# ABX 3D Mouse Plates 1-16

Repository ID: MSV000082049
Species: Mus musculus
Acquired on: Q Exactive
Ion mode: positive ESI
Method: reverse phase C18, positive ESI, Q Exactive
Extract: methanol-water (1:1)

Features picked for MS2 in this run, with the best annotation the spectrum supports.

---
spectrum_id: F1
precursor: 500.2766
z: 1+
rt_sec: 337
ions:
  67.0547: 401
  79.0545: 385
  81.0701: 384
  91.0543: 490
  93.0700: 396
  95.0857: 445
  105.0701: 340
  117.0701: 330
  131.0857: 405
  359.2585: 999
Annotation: Fragments are those of a lysophosphatidylethanolamine. Mass fits LPE 20:5, C25H42NO7P, as [M+H]+.
Fragment ions: 67.0547 = C5H7+ | 79.0545 = C6H7+ | 81.0701 = C6H9+ | 91.0543 = C7H7+ | 93.0700 = C7H9+ | 95.0857 = C7H11+ | 105.0701 = C8H9+ | 117.0701 = C9H9+ | 131.0857 = C10H11+ | 359.2585 = C23H35O3+

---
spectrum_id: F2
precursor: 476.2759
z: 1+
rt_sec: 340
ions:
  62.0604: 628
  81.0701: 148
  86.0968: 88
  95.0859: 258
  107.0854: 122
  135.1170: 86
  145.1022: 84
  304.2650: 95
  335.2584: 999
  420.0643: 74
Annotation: lysophosphatidylethanolamine; LPE 18:3; C23H42NO7P; [M+H]+.
Fragment ions: 62.0604 = C2H8NO+ | 81.0701 = C6H9+ | 95.0859 = C7H11+ | 107.0854 = C8H11+ | 135.1170 = C10H15+ | 145.1022 = C11H13+ | 304.2650 = C20H34NO+ | 335.2584 = C21H35O3+

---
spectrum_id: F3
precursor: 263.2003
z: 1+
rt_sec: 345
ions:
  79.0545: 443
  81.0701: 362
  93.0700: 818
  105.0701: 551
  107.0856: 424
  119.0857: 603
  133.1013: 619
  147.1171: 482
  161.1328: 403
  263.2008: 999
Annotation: Composition C17H27O2+; not identified further.
Fragment ions: 79.0545 = C6H7+ | 81.0701 = C6H9+ | 93.0700 = C7H9+ | 105.0701 = C8H9+ | 107.0856 = C8H11+ | 119.0857 = C9H11+ | 133.1013 = C10H13+ | 147.1171 = C11H15+ | 161.1328 = C12H17+ | 263.2008 = C17H27O2+ (precursor)

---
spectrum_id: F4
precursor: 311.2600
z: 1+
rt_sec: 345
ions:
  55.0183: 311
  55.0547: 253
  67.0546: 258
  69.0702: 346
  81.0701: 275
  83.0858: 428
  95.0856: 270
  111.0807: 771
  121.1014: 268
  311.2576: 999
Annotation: Best ion formula, uncertain: C19H35O3+.
Fragment ions: 55.0183 = C3H3O+ | 55.0547 = C4H7+ | 67.0546 = C5H7+ | 69.0702 = C5H9+ | 81.0701 = C6H9+ | 83.0858 = C6H11+ | 95.0856 = C7H11+ | 111.0807 = C7H11O+ | 121.1014 = C9H13+ | 311.2576 = C19H35O3+ (precursor)

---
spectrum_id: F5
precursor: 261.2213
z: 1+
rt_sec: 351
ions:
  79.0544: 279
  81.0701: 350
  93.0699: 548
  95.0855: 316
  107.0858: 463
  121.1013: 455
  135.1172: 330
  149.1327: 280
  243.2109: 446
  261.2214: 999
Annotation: Composition C18H29O+; not identified further.
Fragment ions: 79.0544 = C6H7+ | 81.0701 = C6H9+ | 93.0699 = C7H9+ | 95.0855 = C7H11+ | 107.0858 = C8H11+ | 121.1013 = C9H13+ | 135.1172 = C10H15+ | 149.1327 = C11H17+ | 243.2109 = C18H27+ | 261.2214 = C18H29O+ (precursor)

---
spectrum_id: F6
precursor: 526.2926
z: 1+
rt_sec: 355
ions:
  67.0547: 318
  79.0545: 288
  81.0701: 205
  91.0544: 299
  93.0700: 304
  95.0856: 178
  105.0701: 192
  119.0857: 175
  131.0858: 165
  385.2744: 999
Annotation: LPE 22:6, C27H44NO7P, [M+H]+; lysophosphatidylethanolamine by its class-specific fragments.
Fragment ions: 67.0547 = C5H7+ | 79.0545 = C6H7+ | 81.0701 = C6H9+ | 91.0544 = C7H7+ | 93.0700 = C7H9+ | 95.0856 = C7H11+ | 105.0701 = C8H9+ | 119.0857 = C9H11+ | 131.0858 = C10H11+ | 385.2744 = C25H37O3+

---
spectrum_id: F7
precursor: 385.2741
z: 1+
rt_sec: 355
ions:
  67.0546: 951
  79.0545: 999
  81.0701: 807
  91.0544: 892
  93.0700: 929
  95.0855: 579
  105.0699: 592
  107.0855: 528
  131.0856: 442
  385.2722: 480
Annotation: Level 4: C25H37O3+. Co-elutes with F6, which gives this ion as a fragment: possibly formed in the source.
Fragment ions: 67.0546 = C5H7+ | 79.0545 = C6H7+ | 81.0701 = C6H9+ | 91.0544 = C7H7+ | 93.0700 = C7H9+ | 95.0855 = C7H11+ | 105.0699 = C8H9+ | 107.0855 = C8H11+ | 131.0856 = C10H11+ | 385.2722 = C25H37O3+ (precursor)

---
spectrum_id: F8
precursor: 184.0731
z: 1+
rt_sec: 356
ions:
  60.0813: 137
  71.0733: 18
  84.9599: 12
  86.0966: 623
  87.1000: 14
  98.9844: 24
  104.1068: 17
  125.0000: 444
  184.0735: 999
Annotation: Composition C5H15NO4P+; not identified further.
Fragment ions: 60.0813 = C3H10N+ | 86.0966 = C5H12N+ | 125.0000 = C2H6O4P+ | 184.0735 = C5H15NO4P+ (precursor)

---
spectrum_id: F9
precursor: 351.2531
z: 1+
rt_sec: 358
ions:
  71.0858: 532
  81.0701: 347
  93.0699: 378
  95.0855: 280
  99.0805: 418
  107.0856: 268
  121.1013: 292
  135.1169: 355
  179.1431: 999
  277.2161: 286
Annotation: Composition C21H35O4+; not identified further.
Fragment ions: 71.0858 = C5H11+ | 81.0701 = C6H9+ | 93.0699 = C7H9+ | 95.0855 = C7H11+ | 99.0805 = C6H11O+ | 107.0856 = C8H11+ | 121.1013 = C9H13+ | 135.1169 = C10H15+ | 179.1431 = C12H19O+ | 277.2161 = C18H29O2+

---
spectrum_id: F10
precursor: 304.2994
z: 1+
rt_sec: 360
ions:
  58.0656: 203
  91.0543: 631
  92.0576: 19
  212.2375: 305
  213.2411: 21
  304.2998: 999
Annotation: Benzododecinium, CCCCCCCCCCCC[N+](C)(C)Cc1ccccc1 or a close isomer (C21H38N, [M]+). Class: Benzene and substituted derivatives.
Fragment ions: 58.0656 = C3H8N+ | 91.0543 = C7H7+ | 212.2375 = C14H30N+ | 304.2998 = C21H38N+ (precursor)
Structure candidates for C21H38N [M]+, most likely first: 97% Benzododecinium, CCCCCCCCCCCC[N+](C)(C)Cc1ccccc1 | 3% none of these

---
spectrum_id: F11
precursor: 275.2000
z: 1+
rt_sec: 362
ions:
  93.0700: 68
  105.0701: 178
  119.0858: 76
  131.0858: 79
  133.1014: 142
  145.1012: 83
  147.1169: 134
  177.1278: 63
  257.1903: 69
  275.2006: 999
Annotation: Composition C18H27O2+; not identified further. Class: Fatty Acyls.
Fragment ions: 93.0700 = C7H9+ | 105.0701 = C8H9+ | 119.0858 = C9H11+ | 131.0858 = C10H11+ | 133.1014 = C10H13+ | 145.1012 = C11H13+ | 147.1169 = C11H15+ | 177.1278 = C12H17O+ | 257.1903 = C18H25O+ | 275.2006 = C18H27O2+ (precursor)

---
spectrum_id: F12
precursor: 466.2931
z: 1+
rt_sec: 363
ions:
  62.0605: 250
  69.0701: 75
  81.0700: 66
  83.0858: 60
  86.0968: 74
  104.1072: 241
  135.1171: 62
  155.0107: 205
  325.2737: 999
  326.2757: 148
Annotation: Fragments are those of a lysophosphatidylethanolamine. Mass fits LPE 17:1, C22H44NO7P, as [M+H]+.
Fragment ions: 62.0605 = C2H8NO+ | 69.0701 = C5H9+ | 81.0700 = C6H9+ | 83.0858 = C6H11+ | 135.1171 = C10H15+ | 155.0107 = C3H8O5P+ | 325.2737 = C20H37O3+

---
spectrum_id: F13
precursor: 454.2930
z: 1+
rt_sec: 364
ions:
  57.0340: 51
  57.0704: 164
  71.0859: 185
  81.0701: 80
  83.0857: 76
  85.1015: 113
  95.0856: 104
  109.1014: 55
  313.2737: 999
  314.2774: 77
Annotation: LPE 16:0, C21H44NO7P, [M+H]+; lysophosphatidylethanolamine by its class-specific fragments.
Fragment ions: 57.0340 = C3H5O+ | 57.0704 = C4H9+ | 71.0859 = C5H11+ | 81.0701 = C6H9+ | 83.0857 = C6H11+ | 85.1015 = C6H13+ | 95.0856 = C7H11+ | 109.1014 = C8H13+ | 313.2737 = C19H37O3+

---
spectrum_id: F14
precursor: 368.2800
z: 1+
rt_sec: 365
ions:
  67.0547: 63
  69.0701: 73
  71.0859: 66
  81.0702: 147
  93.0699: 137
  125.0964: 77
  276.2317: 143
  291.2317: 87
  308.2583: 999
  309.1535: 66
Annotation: Composition C21H38NO4+; not identified further.
Fragment ions: 67.0547 = C5H7+ | 69.0701 = C5H9+ | 71.0859 = C5H11+ | 81.0702 = C6H9+ | 93.0699 = C7H9+ | 125.0964 = C8H13O+ | 276.2317 = C18H30NO+ | 291.2317 = C19H31O2+ | 308.2583 = C19H34NO2+

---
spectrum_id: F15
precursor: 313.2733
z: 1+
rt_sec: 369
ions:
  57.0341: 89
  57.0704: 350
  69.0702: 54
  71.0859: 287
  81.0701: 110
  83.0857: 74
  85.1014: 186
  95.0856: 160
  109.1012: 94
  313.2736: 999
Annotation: Composition C19H37O3+; not identified further. Class: Glycerolipids.
Fragment ions: 57.0341 = C3H5O+ | 57.0704 = C4H9+ | 69.0702 = C5H9+ | 71.0859 = C5H11+ | 81.0701 = C6H9+ | 83.0857 = C6H11+ | 85.1014 = C6H13+ | 95.0856 = C7H11+ | 109.1012 = C8H13+ | 313.2736 = C19H37O3+ (precursor)

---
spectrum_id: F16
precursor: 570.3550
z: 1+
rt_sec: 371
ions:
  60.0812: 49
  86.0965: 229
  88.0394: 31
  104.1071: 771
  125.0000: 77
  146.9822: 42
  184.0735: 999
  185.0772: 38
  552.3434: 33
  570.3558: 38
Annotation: C30H53NO7P+; most likely C30H52NO7P as [M+H]+. No structure assigned. Class: Glycerophospholipids.
Fragment ions: 60.0812 = C3H10N+ | 86.0965 = C5H12N+ | 104.1071 = C5H14NO+ | 125.0000 = C2H6O4P+ | 184.0735 = C5H15NO4P+ | 570.3558 = C30H53NO7P+ (precursor)

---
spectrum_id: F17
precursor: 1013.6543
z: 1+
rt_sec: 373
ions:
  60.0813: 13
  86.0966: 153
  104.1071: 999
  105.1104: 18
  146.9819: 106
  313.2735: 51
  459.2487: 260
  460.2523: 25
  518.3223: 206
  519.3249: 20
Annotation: Composition C48H100N2NaO14P2+; not identified further. Class: Glycerophospholipids.
Fragment ions: 86.0966 = C5H12N+ | 104.1071 = C5H14NO+ | 146.9819 = C2H5NaO4P+

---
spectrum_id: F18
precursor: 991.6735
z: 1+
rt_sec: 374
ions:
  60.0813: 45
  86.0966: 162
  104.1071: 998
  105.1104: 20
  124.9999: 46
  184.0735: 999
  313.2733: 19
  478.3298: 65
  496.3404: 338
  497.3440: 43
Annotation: Composition C48H101N2O14P2+; not identified further. Class: Glycerophospholipids.
Fragment ions: 60.0813 = C3H10N+ | 86.0966 = C5H12N+ | 104.1071 = C5H14NO+ | 124.9999 = C2H6O4P+ | 184.0735 = C5H15NO4P+ | 478.3298 = C24H49NO6P+ | 496.3404 = C24H51NO7P+

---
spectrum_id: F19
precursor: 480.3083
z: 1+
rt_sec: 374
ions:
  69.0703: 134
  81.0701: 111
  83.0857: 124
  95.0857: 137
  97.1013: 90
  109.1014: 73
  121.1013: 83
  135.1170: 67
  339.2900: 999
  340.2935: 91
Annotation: [M+H]+ of LPE 18:1, C23H46NO7P (rule-based lipid annotation).
Fragment ions: 69.0703 = C5H9+ | 81.0701 = C6H9+ | 83.0857 = C6H11+ | 95.0857 = C7H11+ | 97.1013 = C7H13+ | 109.1014 = C8H13+ | 121.1013 = C9H13+ | 135.1170 = C10H15+ | 339.2900 = C21H39O3+

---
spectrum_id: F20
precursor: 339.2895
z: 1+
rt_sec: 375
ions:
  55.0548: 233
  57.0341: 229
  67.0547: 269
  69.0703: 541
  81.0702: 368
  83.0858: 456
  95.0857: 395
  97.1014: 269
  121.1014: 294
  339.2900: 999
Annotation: Composition C21H39O3+; not identified further. Class: Glycerolipids.
Fragment ions: 55.0548 = C4H7+ | 57.0341 = C3H5O+ | 67.0547 = C5H7+ | 69.0703 = C5H9+ | 81.0702 = C6H9+ | 83.0858 = C6H11+ | 95.0857 = C7H11+ | 97.1014 = C7H13+ | 121.1014 = C9H13+ | 339.2900 = C21H39O3+ (precursor)

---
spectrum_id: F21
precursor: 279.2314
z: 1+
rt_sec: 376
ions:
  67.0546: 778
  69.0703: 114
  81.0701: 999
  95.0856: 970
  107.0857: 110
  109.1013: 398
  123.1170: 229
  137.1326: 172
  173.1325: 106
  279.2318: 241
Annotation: Composition C18H31O2+; not identified further. Class: Fatty Acyls.
Fragment ions: 67.0546 = C5H7+ | 69.0703 = C5H9+ | 81.0701 = C6H9+ | 95.0856 = C7H11+ | 107.0857 = C8H11+ | 109.1013 = C8H13+ | 123.1170 = C9H15+ | 137.1326 = C10H17+ | 279.2318 = C18H31O2+ (precursor)

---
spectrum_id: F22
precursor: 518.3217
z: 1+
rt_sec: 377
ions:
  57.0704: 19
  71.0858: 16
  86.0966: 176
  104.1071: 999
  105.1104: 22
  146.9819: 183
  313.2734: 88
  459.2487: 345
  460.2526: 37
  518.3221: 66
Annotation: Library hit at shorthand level: LPC 16:0 | C24H50NO7P | [M+Na]+. Compound class: lysophosphatidylcholine.
Fragment ions: 57.0704 = C4H9+ | 71.0858 = C5H11+ | 86.0966 = C5H12N+ | 104.1071 = C5H14NO+ | 146.9819 = C2H5NaO4P+ | 313.2734 = C19H37O3+ | 459.2487 = C21H41NaO7P+ | 518.3221 = C24H50NNaO7P+ (precursor)

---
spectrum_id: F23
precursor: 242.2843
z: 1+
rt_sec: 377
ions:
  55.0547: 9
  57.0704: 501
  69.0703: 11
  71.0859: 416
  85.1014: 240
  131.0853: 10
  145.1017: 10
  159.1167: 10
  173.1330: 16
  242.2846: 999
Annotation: Composition C16H36N+; not identified further. Class: Organonitrogen compounds.
Fragment ions: 57.0704 = C4H9+ | 71.0859 = C5H11+ | 85.1014 = C6H13+ | 242.2846 = C16H36N+ (precursor)

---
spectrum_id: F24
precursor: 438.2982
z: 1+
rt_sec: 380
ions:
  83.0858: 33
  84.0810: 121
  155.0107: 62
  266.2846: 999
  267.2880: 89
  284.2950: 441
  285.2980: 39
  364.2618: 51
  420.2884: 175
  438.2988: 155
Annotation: Lipid LPE O-16:1 (C21H44NO6P, [M+H]+), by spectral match. Compound class: ether lysophosphatidylethanolamine.
Fragment ions: 83.0858 = C6H11+ | 84.0810 = C5H10N+ | 155.0107 = C3H8O5P+ | 266.2846 = C18H36N+ | 284.2950 = C18H38NO+ | 364.2618 = C18H39NO4P+ | 420.2884 = C21H43NO5P+ | 438.2988 = C21H45NO6P+ (precursor)

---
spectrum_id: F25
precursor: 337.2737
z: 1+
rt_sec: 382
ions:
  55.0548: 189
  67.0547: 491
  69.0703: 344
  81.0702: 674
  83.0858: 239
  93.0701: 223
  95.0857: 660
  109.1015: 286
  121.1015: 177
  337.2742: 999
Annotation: Composition C21H37O3+; not identified further.
Fragment ions: 55.0548 = C4H7+ | 67.0547 = C5H7+ | 69.0703 = C5H9+ | 81.0702 = C6H9+ | 83.0858 = C6H11+ | 93.0701 = C7H9+ | 95.0857 = C7H11+ | 109.1015 = C8H13+ | 121.1015 = C9H13+ | 337.2742 = C21H37O3+ (precursor)

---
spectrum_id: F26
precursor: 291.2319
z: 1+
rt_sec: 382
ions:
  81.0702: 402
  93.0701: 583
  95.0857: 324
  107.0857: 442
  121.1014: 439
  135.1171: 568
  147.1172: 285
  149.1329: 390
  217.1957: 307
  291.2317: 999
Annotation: Composition C19H31O2+; not identified further. Class: Fatty Acyls.
Fragment ions: 81.0702 = C6H9+ | 93.0701 = C7H9+ | 95.0857 = C7H11+ | 107.0857 = C8H11+ | 121.1014 = C9H13+ | 135.1171 = C10H15+ | 147.1172 = C11H15+ | 149.1329 = C11H17+ | 217.1957 = C16H25+ | 291.2317 = C19H31O2+ (precursor)

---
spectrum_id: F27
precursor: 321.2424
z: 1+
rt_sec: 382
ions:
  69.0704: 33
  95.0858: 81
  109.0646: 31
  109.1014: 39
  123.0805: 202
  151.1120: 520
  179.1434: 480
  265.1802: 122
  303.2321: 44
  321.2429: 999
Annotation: Composition C20H33O3+; not identified further.
Fragment ions: 69.0704 = C5H9+ | 95.0858 = C7H11+ | 109.0646 = C7H9O+ | 109.1014 = C8H13+ | 123.0805 = C8H11O+ | 151.1120 = C10H15O+ | 179.1434 = C12H19O+ | 265.1802 = C16H25O3+ | 303.2321 = C20H31O2+ | 321.2429 = C20H33O3+ (precursor)

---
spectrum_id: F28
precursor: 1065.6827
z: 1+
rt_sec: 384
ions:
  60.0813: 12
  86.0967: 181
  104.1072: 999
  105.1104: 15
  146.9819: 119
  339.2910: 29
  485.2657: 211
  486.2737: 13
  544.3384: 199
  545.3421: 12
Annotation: Composition C52H104N2NaO14P2+; not identified further. Class: Glycerophospholipids.
Fragment ions: 86.0967 = C5H12N+ | 104.1072 = C5H14NO+ | 146.9819 = C2H5NaO4P+

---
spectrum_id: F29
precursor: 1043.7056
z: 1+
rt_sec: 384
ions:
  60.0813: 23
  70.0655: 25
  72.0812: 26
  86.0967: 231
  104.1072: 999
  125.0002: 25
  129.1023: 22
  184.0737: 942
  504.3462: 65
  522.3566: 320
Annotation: Composition C52H105N2O14P2+; not identified further. Class: Glycerophospholipids.
Fragment ions: 86.0967 = C5H12N+ | 104.1072 = C5H14NO+ | 184.0737 = C5H15NO4P+

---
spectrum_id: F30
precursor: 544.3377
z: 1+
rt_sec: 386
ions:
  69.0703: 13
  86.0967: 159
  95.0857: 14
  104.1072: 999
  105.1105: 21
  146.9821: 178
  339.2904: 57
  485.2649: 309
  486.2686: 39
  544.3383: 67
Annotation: [M+Na]+ of LPC 18:1, C26H52NO7P; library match, given at the level the spectrum supports. (lysophosphatidylcholine) Co-elutes with F28, which gives this ion as a fragment: possibly formed in the source.
Fragment ions: 86.0967 = C5H12N+ | 95.0857 = C7H11+ | 104.1072 = C5H14NO+ | 146.9821 = C2H5NaO4P+ | 339.2904 = C21H39O3+ | 485.2649 = C23H43NaO7P+ | 544.3383 = C26H52NNaO7P+ (precursor)

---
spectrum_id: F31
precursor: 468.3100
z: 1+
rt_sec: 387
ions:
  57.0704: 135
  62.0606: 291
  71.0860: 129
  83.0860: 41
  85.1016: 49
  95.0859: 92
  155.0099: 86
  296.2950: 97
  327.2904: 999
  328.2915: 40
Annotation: Level 3: LPE 17:0 | C22H46NO7P | [M+H]+.
Fragment ions: 57.0704 = C4H9+ | 62.0606 = C2H8NO+ | 71.0860 = C5H11+ | 83.0860 = C6H11+ | 85.1016 = C6H13+ | 95.0859 = C7H11+ | 155.0099 = C3H8O5P+ | 296.2950 = C19H38NO+ | 327.2904 = C20H39O3+

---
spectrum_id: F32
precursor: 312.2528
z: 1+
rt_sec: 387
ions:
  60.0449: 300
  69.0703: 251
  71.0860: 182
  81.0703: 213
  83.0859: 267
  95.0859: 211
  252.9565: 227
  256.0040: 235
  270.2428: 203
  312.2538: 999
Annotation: Composition C18H34NO3+; not identified further.
Fragment ions: 60.0449 = C2H6NO+ | 69.0703 = C5H9+ | 71.0860 = C5H11+ | 81.0703 = C6H9+ | 83.0859 = C6H11+ | 95.0859 = C7H11+ | 270.2428 = C16H32NO2+ | 312.2538 = C18H34NO3+ (precursor)

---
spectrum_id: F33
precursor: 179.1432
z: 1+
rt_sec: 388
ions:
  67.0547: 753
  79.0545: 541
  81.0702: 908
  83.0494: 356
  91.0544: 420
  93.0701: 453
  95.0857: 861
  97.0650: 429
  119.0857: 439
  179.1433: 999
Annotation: Composition C12H19O+; not identified further.
Fragment ions: 67.0547 = C5H7+ | 79.0545 = C6H7+ | 81.0702 = C6H9+ | 83.0494 = C5H7O+ | 91.0544 = C7H7+ | 93.0701 = C7H9+ | 95.0857 = C7H11+ | 97.0650 = C6H9O+ | 119.0857 = C9H11+ | 179.1433 = C12H19O+ (precursor)

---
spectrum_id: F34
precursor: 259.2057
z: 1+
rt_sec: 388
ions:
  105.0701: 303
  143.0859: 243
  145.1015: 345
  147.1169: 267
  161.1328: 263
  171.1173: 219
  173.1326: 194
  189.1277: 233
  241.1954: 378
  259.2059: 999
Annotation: Composition C18H27O+; not identified further. Class: Fatty Acyls.
Fragment ions: 105.0701 = C8H9+ | 143.0859 = C11H11+ | 145.1015 = C11H13+ | 147.1169 = C11H15+ | 161.1328 = C12H17+ | 171.1173 = C13H15+ | 173.1326 = C13H17+ | 189.1277 = C13H17O+ | 241.1954 = C18H25+ | 259.2059 = C18H27O+ (precursor)

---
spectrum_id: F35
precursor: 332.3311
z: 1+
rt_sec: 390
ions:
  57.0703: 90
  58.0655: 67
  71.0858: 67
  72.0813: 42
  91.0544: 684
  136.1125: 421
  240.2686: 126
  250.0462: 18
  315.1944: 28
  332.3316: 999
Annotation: Composition C23H42N+; not identified further. Class: Benzene and substituted derivatives.
Fragment ions: 57.0703 = C4H9+ | 58.0655 = C3H8N+ | 71.0858 = C5H11+ | 72.0813 = C4H10N+ | 91.0544 = C7H7+ | 136.1125 = C9H14N+ | 240.2686 = C16H34N+ | 332.3316 = C23H42N+ (precursor)

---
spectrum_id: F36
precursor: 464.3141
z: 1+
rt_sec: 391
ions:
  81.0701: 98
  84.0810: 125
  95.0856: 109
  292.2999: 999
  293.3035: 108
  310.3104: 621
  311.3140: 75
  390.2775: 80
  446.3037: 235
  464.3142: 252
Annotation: C23H47NO6P+; most likely C23H46NO6P as [M+H]+. No structure assigned. Class: Glycerophospholipids.
Fragment ions: 81.0701 = C6H9+ | 84.0810 = C5H10N+ | 95.0856 = C7H11+ | 292.2999 = C20H38N+ | 310.3104 = C20H40NO+ | 390.2775 = C20H41NO4P+ | 446.3037 = C23H45NO5P+ | 464.3142 = C23H47NO6P+ (precursor)
Structure candidates for C23H46NO6P [M+H]+, most likely first: 13% CCCCCC=CCC=CCCCCCCCCNCCOP(=O)(O)OCC(O)CO (in silico) | 87% none of these

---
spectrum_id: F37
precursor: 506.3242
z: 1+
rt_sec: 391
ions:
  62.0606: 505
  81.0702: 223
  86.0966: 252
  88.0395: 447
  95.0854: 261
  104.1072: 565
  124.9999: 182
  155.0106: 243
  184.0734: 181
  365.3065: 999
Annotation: Composition C25H49NO7P+; not identified further. Class: Glycerophospholipids.
Fragment ions: 62.0606 = C2H8NO+ | 81.0702 = C6H9+ | 86.0966 = C5H12N+ | 88.0395 = C3H6NO2+ | 95.0854 = C7H11+ | 104.1072 = C5H14NO+ | 124.9999 = C2H6O4P+ | 155.0106 = C3H8O5P+ | 184.0734 = C5H15NO4P+ | 365.3065 = C23H41O3+

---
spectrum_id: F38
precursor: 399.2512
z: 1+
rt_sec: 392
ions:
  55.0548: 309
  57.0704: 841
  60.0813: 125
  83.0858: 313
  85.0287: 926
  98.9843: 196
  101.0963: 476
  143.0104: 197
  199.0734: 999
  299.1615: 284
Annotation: Tri(butoxyethyl)phosphate, CCCCOCCOP(=O)(OCCOCCCC)OCCOCCCC; C18H39O7P, [M+H]+. No standard was run. Class: Organic phosphoric acids and derivatives.
Fragment ions: 55.0548 = C4H7+ | 57.0704 = C4H9+ from *CCCC | 83.0858 = C6H11+ | 85.0287 = C4H5O2+ | 98.9843 = H4O4P+ | 101.0963 = C6H13O+ from *CCOCCCC | 143.0104 = C2H8O5P+ | 199.0734 = C6H16O5P+ | 299.1615 = C12H28O6P+ from *OP(=O)(OCCOCCCC)OCCOCCCC
Structure candidates for C18H39O7P [M+H]+, most likely first: 94% Tri(butoxyethyl)phosphate, CCCCOCCOP(=O)(OCCOCCCC)OCCOCCCC | 6% none of these
